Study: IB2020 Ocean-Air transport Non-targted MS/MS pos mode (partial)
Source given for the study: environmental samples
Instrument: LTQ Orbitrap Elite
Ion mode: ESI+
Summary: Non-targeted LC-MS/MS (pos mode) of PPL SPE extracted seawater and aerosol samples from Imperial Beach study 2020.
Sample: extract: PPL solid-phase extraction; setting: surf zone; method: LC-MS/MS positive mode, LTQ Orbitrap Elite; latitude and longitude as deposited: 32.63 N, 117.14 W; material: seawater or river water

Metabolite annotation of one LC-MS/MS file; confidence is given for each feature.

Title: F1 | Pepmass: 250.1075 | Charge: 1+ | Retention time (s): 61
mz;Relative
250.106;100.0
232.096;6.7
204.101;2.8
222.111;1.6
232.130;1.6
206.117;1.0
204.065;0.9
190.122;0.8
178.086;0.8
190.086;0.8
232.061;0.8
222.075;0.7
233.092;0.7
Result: Composition C13H16NO4+; not identified further.
Fragment ions: 178.086 = C10H12NO2+ (C3H4O2 lost); 190.086 = C11H12NO2+ (C2H4O2 lost); 204.065 = C11H10NO3+ (C2H6O lost); 204.101 = C12H14NO2+ (CH2O2 lost); 206.117 = C12H16NO2+ (CO2 lost); 222.075 = C11H12NO4+ (C2H4 lost); 232.096 = C13H14NO3+ (H2O lost); 250.106 = C13H16NO4+ precursor

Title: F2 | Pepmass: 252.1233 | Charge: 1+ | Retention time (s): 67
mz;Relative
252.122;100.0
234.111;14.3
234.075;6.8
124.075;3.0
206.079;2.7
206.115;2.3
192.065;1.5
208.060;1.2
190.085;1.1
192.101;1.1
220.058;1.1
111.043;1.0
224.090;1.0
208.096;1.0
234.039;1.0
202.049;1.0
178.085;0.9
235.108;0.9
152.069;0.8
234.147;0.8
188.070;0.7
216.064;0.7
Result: C13H18NO4+; most likely C13H17NO4 as [M+H]+. No structure assigned.
Fragment ions: 111.043 = C6H7O2+ (C7H11NO2 lost); 124.075 = C7H10NO+ (C6H8O3 lost); 152.069 = C8H10NO2+ (C5H8O2 lost); 178.085 = C10H12NO2+ (C3H6O2 lost); 188.070 = C11H10NO2+ (C2H8O2 lost); 190.085 = C11H12NO2+ (C2H6O2 lost); 192.065 = C10H10NO3+ (C3H8O lost); 192.101 = C11H14NO2+ (C2H4O2 lost); 208.060 = C10H10NO4+ (C3H8 lost); 208.096 = C11H14NO3+ (C2H4O lost); 224.090 = C11H14NO4+ (C2H4 lost); 234.111 = C13H16NO3+ (H2O lost); 252.122 = C13H18NO4+ precursor

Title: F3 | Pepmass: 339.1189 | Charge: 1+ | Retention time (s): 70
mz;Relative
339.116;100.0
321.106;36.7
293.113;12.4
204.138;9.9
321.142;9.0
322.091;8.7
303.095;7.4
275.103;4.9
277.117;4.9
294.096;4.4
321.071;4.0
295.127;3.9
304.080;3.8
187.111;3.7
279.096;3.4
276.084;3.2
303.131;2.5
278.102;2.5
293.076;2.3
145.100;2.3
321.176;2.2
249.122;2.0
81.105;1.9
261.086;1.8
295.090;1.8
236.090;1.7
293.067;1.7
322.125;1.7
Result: C15H19N2O7+; most likely C15H18N2O7 as [M+H]+. No structure assigned.
Fragment ions: 145.100 = C11H13+ (C4H6N2O7 lost); 187.111 = C13H15O+ (C2H4N2O6 lost); 204.138 = C13H18NO+ (C2HNO6 lost); 236.090 = C12H14NO4+ (C3H5NO3 lost); 249.122 = C13H17N2O3+ (C2H2O4 lost); 261.086 = C13H13N2O4+ (C2H6O3 lost); 277.117 = C14H17N2O4+ (CH2O3 lost); 278.102 = C14H16NO5+ (CH3NO2 lost); 279.096 = C13H15N2O5+ (C2H4O2 lost); 293.076 = C13H13N2O6+ (C2H6O lost); 293.113 = C14H17N2O5+ (CH2O2 lost); 294.096 = C14H16NO6+ (CH3NO lost); 295.127 = C14H19N2O5+ (CO2 lost); 304.080 = C15H14NO6+ (H2O + NH3 lost); 321.106 = C15H17N2O6+ (H2O lost); 322.091 = C15H16NO7+ (NH3 lost); 339.116 = C15H19N2O7+ precursor

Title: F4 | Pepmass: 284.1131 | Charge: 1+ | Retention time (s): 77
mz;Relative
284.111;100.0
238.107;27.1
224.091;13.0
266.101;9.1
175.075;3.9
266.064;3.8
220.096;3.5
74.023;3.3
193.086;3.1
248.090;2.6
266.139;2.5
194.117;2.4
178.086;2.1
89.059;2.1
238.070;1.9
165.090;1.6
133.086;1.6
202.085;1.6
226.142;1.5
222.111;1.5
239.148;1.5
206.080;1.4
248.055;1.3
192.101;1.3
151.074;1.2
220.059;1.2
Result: C13H18NO6+; most likely C13H17NO6 as [M+H]+. No structure assigned.
Fragment ions: 74.023 = C2H4NO2+; 89.059 = C4H9O2+ (C9H9NO4 lost); 133.086 = C6H13O3+ (C7H5NO3 lost); 165.090 = C10H13O2+ (C3H5NO4 lost); 175.075 = C11H11O2+ (C2H7NO4 lost); 178.086 = C10H12NO2+ (C3H6O4 lost); 192.101 = C11H14NO2+ (C2H4O4 lost); 193.086 = C11H13O3+ (C2H5NO3 lost); 194.117 = C11H16NO2+ (C2H2O4 lost); 202.085 = C12H12NO2+ (CH6O4 lost); 206.080 = C11H12NO3+ (C2H6O3 lost); 220.059 = C11H10NO4+ (C2H8O2 lost); 220.096 = C12H14NO3+ (CH2O2 + H2O lost); 222.111 = C12H16NO3+ (CH2O3 lost); 224.091 = C11H14NO4+ (C2H4O2 lost); 238.070 = C11H12NO5+ (C2H6O lost); 238.107 = C12H16NO4+ (CH2O2 lost); 248.090 = C13H14NO4+ (2 H2O lost); 266.101 = C13H16NO5+ (H2O lost); 284.111 = C13H18NO6+ precursor

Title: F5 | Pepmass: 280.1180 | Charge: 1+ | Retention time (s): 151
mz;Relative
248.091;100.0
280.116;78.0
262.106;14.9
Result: Composition C14H18NO5+; not identified further.
Fragment ions: 248.091 = C13H14NO4+ (CH4O lost); 262.106 = C14H16NO4+ (H2O lost); 280.116 = C14H18NO5+ precursor

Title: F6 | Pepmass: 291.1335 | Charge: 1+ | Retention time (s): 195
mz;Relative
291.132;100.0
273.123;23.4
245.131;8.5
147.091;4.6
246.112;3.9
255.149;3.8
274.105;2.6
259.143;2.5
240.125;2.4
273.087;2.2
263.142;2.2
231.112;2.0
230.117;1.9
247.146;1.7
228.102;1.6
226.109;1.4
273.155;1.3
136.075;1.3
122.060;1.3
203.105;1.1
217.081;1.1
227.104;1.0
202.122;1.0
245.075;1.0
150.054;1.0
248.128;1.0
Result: Composition C15H19N2O4+; not identified further.
Fragment ions: 122.060 = C7H8NO+ (C8H11NO3 lost); 136.075 = C8H10NO+ (C7H9NO3 lost); 147.091 = C9H11N2+ (C6H8O4 lost); 150.054 = C8H8NO2+ (C7H11NO2 lost); 202.122 = C13H16NO+ (C2H3NO3 lost); 203.105 = C13H15O2+ (C2H4N2O2 lost); 228.102 = C14H14NO2+ (CH5NO2 lost); 230.117 = C14H16NO2+ (CH3NO2 lost); 231.112 = C13H15N2O2+ (C2H4O2 lost); 246.112 = C14H16NO3+ (CH3NO lost); 248.128 = C14H18NO3+ (HNCO lost); 273.123 = C15H17N2O3+ (H2O lost); 274.105 = C15H16NO4+ (NH3 lost); 291.132 = C15H19N2O4+ precursor

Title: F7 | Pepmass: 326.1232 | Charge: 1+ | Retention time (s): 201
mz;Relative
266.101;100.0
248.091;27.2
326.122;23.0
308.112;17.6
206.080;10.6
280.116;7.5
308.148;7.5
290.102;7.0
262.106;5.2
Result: C15H20NO7+; most likely C15H19NO7 as [M+H]+. No structure assigned.
Fragment ions: 206.080 = C11H12NO3+ (C4H8O4 lost); 248.091 = C13H14NO4+ (C2H6O3 lost); 262.106 = C14H16NO4+ (CH2O2 + H2O lost); 266.101 = C13H16NO5+ (C2H4O2 lost); 280.116 = C14H18NO5+ (CH2O2 lost); 290.102 = C15H16NO5+ (2 H2O lost); 308.112 = C15H18NO6+ (H2O lost); 326.122 = C15H20NO7+ precursor

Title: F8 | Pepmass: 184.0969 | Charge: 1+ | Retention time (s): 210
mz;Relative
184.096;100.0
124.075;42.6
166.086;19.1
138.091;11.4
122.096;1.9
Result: C9H14NO3+; most likely C9H13NO3 as [M+H]+. No structure assigned.
Fragment ions: 122.096 = C8H12N+ (CH2O3 lost); 124.075 = C7H10NO+ (C2H4O2 lost); 138.091 = C8H12NO+ (CH2O2 lost); 166.086 = C9H12NO2+ (H2O lost); 184.096 = C9H14NO3+ precursor
Candidates for C9H13NO3 [M+H]+, with the chance of each: CC1(C)OC(=O)C2C(=O)NCCC21 (7%); O=C(O)CC12CCCN1C(=O)CC2 (in silico) (4%); not listed (89%)

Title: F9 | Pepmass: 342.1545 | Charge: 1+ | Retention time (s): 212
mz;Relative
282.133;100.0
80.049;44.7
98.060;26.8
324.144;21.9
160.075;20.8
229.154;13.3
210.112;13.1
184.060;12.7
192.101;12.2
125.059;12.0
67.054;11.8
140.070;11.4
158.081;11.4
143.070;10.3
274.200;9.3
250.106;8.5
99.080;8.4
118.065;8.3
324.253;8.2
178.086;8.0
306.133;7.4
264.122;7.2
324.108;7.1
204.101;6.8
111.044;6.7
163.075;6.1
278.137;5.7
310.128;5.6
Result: Composition C16H24NO7+; not identified further.
Fragment ions: 67.054 = C5H7+; 80.049 = C5H6N+; 98.060 = C5H8NO+; 99.080 = C6H11O+; 111.044 = C6H7O2+; 118.065 = C8H8N+; 125.059 = C7H9O2+; 140.070 = C7H10NO2+; 143.070 = C7H11O3+ (C9H13NO4 lost); 158.081 = C7H12NO3+ (C9H12O4 lost); 160.075 = C10H10NO+ (C6H14O6 lost); 163.075 = C10H11O2+ (C6H13NO5 lost); 178.086 = C10H12NO2+ (C6H12O5 lost); 184.060 = C8H10NO4+ (C8H14O3 lost); 192.101 = C11H14NO2+ (C5H10O5 lost); 204.101 = C12H14NO2+ (C4H10O5 lost); 210.112 = C11H16NO3+ (C5H8O4 lost); 250.106 = C13H16NO4+ (C3H8O3 lost); 264.122 = C14H18NO4+ (C2H6O3 lost); 278.137 = C15H20NO4+ (CH2O2 + H2O lost); 282.133 = C14H20NO5+ (C2H4O2 lost); 306.133 = C16H20NO5+ (2 H2O lost); 310.128 = C15H20NO6+ (CH4O lost); 324.144 = C16H22NO6+ (H2O lost)

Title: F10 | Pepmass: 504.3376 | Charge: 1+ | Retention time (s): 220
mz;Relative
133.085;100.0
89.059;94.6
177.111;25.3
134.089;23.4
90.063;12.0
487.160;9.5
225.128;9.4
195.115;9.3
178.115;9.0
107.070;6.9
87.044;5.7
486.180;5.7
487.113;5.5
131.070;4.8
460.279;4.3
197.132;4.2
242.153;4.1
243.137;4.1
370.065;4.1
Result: C22H50NO11+; most likely C22H46O11 as [M+NH4]+. No structure assigned.
Fragment ions: 87.044 = C4H7O2+; 89.059 = C4H9O2+; 107.070 = C4H11O3+; 131.070 = C6H11O3+; 133.085 = C6H13O3+; 177.111 = C8H17O4+; 195.115 = C15H15+; 197.132 = C15H17+; 242.153 = C16H20NO+; 243.137 = C16H19O2+
Candidates for C22H46O11 [M+NH4]+, with the chance of each: CCOCCOCCOCCOCCOCCOCCOCCOCCOCCOCCO (51%); OCCOCCOCCOCCOCCCCOCCOCCOCCOCCOCCO (9%); not listed (40%)

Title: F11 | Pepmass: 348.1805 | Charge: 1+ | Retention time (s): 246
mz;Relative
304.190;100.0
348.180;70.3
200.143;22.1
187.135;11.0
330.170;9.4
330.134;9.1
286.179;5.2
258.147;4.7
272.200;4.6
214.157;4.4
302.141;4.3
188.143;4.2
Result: Best ion formula, uncertain: C19H26NO5+.
Fragment ions: 187.135 = C13H17N+•; 188.143 = C13H18N+ (C6H8O5 lost); 200.143 = C14H18N+ (C5H8O5 lost); 214.157 = C15H20N+ (C4H6O5 lost); 258.147 = C16H20NO2+ (C3H6O3 lost); 286.179 = C18H24NO2+ (CH2O3 lost); 304.190 = C18H26NO3+ (CO2 lost); 348.180 = C19H26NO5+ precursor

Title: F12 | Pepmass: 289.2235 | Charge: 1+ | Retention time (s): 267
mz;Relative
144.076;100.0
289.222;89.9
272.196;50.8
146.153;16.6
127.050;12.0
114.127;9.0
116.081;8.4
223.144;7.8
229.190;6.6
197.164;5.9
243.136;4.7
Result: Best formula C13H28N4O3 as [M+H]+; not identified further.
Fragment ions: 114.127 = C7H16N+ (C6H13N3O3 lost); 116.081 = C4H10N3O+ (C9H19NO2 lost); 127.050 = C5H7N2O2+ (C8H22N2O lost); 144.076 = C5H10N3O2+ (C8H19NO lost); 146.153 = C8H20NO+ (C5H9N3O2 lost); 197.164 = C11H21N2O+ (C2H8N2O2 lost); 229.190 = C12H25N2O2+ (CH4N2O lost); 272.196 = C13H26N3O3+ (NH3 lost); 289.222 = C13H29N4O3+ precursor

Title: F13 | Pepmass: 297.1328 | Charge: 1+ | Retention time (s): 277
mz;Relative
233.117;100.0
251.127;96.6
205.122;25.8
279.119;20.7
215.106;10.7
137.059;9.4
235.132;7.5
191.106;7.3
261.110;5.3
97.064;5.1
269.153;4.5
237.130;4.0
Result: C15H21O6+; most likely C15H20O6 as [M+H]+. No structure assigned.
Fragment ions: 97.064 = C6H9O+; 137.059 = C8H9O2+ (C7H12O4 lost); 191.106 = C12H15O2+ (C3H6O4 lost); 205.122 = C13H17O2+ (C2H4O4 lost); 215.106 = C14H15O2+ (CH6O4 lost); 233.117 = C14H17O3+ (CH2O2 + H2O lost); 235.132 = C14H19O3+ (CH2O3 lost); 251.127 = C14H19O4+ (CH2O2 lost)

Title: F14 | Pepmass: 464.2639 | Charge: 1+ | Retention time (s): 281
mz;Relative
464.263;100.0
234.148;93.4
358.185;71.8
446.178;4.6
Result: Best ion formula, uncertain: C25H38NO7+.
Fragment ions: 234.148 = C14H20NO2+; 358.185 = C17H28NO7+ (C8H10 lost); 464.263 = C25H38NO7+ precursor

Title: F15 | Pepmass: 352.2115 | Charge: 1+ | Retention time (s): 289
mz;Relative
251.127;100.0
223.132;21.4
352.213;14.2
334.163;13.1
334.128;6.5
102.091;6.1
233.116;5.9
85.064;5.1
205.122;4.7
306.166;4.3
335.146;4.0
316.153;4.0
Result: Composition C19H30NO5+; not identified further.
Fragment ions: 85.064 = C5H9O+; 205.122 = C13H17O2+ (C6H13NO3 lost); 223.132 = C13H19O3+ (C6H11NO2 lost); 233.116 = C14H17O3+ (C5H13NO2 lost); 251.127 = C14H19O4+ (C5H11NO lost); 352.213 = C19H30NO5+ precursor

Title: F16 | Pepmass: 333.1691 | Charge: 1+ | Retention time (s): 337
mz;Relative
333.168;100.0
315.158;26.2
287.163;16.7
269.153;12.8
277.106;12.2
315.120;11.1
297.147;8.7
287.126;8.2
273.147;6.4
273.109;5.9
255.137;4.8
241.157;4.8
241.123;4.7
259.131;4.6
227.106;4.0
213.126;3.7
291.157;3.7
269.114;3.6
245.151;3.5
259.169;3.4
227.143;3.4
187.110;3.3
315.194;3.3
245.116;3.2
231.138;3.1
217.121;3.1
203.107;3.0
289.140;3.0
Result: Composition C19H25O5+; not identified further.
Fragment ions: 187.110 = C13H15O+ (C6H10O4 lost); 203.107 = C13H15O2+ (C6H10O3 lost); 213.126 = C15H17O+ (C4H8O4 lost); 217.121 = C14H17O2+ (C5H8O3 lost); 227.106 = C15H15O2+ (C4H10O3 lost); 227.143 = C16H19O+ (C3H6O4 lost); 231.138 = C15H19O2+ (C4H6O3 lost); 241.157 = C17H21O+ (C2H4O4 lost); 245.116 = C15H17O3+ (C4H8O2 lost); 255.137 = C17H19O2+ (C2H6O3 lost); 259.131 = C16H19O3+ (C3H6O2 lost); 259.169 = C17H23O2+ (C2H2O3 lost); 269.153 = C18H21O2+ (CH2O2 + H2O lost); 273.147 = C17H21O3+ (C2H4O2 lost); 277.106 = C15H17O5+ (C4H8 lost); 287.126 = C17H19O4+ (C2H6O lost); 287.163 = C18H23O3+ (CH2O2 lost); 291.157 = C17H23O4+ (C2H2O lost); 297.147 = C19H21O3+ (2 H2O lost); 315.158 = C19H23O4+ (H2O lost); 333.168 = C19H25O5+ precursor

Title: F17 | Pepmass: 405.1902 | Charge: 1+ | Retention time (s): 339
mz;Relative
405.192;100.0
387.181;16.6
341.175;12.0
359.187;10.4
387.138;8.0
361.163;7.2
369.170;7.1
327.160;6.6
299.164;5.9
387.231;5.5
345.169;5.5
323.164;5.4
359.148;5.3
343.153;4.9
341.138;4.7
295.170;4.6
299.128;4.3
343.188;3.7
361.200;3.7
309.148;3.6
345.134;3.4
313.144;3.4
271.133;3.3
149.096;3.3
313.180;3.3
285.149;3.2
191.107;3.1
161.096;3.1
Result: No annotation.

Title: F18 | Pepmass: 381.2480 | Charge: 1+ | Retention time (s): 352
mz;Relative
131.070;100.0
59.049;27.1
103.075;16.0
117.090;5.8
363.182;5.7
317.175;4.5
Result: Composition C18H37O8+; not identified further.
Fragment ions: 59.049 = C3H7O+; 103.075 = C5H11O2+; 117.090 = C6H13O2+; 131.070 = C6H11O3+

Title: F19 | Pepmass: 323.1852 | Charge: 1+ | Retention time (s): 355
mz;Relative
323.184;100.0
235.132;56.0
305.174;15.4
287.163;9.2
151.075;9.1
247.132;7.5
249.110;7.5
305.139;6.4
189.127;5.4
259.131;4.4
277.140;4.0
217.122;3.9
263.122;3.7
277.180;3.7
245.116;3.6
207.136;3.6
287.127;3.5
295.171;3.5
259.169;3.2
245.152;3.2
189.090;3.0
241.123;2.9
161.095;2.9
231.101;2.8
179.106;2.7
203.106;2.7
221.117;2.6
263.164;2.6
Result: Composition C18H27O5+; not identified further.
Fragment ions: 151.075 = C9H11O2+ (C9H16O3 lost); 161.095 = C11H13O+ (C7H14O4 lost); 179.106 = C11H15O2+ (C7H12O3 lost); 189.090 = C12H13O2+ (C6H14O3 lost); 189.127 = C13H17O+ (C5H10O4 lost); 203.106 = C13H15O2+ (C5H12O3 lost); 207.136 = C13H19O2+ (C5H8O3 lost); 217.122 = C14H17O2+ (C4H10O3 lost); 221.117 = C13H17O3+ (C5H10O2 lost); 235.132 = C14H19O3+ (C4H8O2 lost); 245.116 = C15H17O3+ (C3H10O2 lost); 245.152 = C16H21O2+ (C2H6O3 lost); 247.132 = C15H19O3+ (C3H8O2 lost); 249.110 = C14H17O4+ (C4H10O lost); 259.131 = C16H19O3+ (C2H8O2 lost); 287.163 = C18H23O3+ (2 H2O lost); 305.174 = C18H25O4+ (H2O lost); 323.184 = C18H27O5+ precursor

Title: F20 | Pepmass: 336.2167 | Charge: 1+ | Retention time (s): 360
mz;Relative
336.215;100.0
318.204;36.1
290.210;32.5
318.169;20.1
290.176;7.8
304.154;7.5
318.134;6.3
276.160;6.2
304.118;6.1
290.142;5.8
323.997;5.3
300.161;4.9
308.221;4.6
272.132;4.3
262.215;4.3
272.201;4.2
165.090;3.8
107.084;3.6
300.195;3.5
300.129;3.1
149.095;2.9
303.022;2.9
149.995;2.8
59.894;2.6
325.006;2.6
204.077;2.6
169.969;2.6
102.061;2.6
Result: Composition C19H30NO4+; not identified further.
Fragment ions: 107.084 = C8H11+; 149.095 = C10H13O+ (C9H17NO3 lost); 165.090 = C10H13O2+ (C9H17NO2 lost); 262.215 = C17H28NO+ (C2H2O3 lost); 272.201 = C18H26NO+ (CH2O2 + H2O lost); 290.210 = C18H28NO2+ (CH2O2 lost); 300.195 = C19H26NO2+ (2 H2O lost); 308.221 = C18H30NO3+ (CO lost); 318.204 = C19H28NO3+ (H2O lost); 336.215 = C19H30NO4+ precursor

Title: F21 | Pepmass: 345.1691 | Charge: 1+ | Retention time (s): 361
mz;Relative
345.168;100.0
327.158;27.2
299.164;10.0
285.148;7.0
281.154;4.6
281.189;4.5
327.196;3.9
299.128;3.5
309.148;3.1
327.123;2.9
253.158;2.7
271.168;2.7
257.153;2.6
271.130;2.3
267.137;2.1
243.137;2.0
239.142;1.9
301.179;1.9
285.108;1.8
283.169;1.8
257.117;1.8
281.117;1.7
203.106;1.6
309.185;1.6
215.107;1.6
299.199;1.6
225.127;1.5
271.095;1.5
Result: Composition C20H25O5+; not identified further.
Fragment ions: 203.106 = C13H15O2+ (C7H10O3 lost); 225.127 = C16H17O+ (C4H8O4 lost); 239.142 = C17H19O+ (C3H6O4 lost); 243.137 = C16H19O2+ (C4H6O3 lost); 253.158 = C18H21O+ (C2H4O4 lost); 257.117 = C16H17O3+ (C4H8O2 lost); 257.153 = C17H21O2+ (C3H4O3 lost); 267.137 = C18H19O2+ (C2H6O3 lost); 271.095 = C16H15O4+ (C4H10O lost); 271.168 = C18H23O2+ (C2H2O3 lost); 281.117 = C18H17O3+ (C2H8O2 lost); 283.169 = C19H23O2+ (CH2O3 lost); 285.148 = C18H21O3+ (C2H4O2 lost); 299.164 = C19H23O3+ (CH2O2 lost); 301.179 = C19H25O3+ (CO2 lost); 309.148 = C20H21O3+ (2 H2O lost); 327.158 = C20H23O4+ (H2O lost); 345.168 = C20H25O5+ precursor

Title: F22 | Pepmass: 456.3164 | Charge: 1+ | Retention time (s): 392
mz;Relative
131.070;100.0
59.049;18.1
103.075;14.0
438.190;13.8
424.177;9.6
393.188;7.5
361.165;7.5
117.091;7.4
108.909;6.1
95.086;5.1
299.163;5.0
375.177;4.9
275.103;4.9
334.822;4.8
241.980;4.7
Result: C21H46NO9+; most likely C21H42O9 as [M+NH4]+. No structure assigned.
Fragment ions: 59.049 = C3H7O+; 95.086 = C7H11+; 103.075 = C5H11O2+; 117.091 = C6H13O2+; 131.070 = C6H11O3+
Candidates for C21H42O9 [M+NH4]+, with the chance of each: CC(O)COC(C)COC(C)COC(C)COC(C)COC(C)COC(C)C(=O)O (in silico) (14%); CC(O)COC(C)COC(C)COC(C)COC(C)COC(C)COCCC(=O)O (5%); not listed (81%)
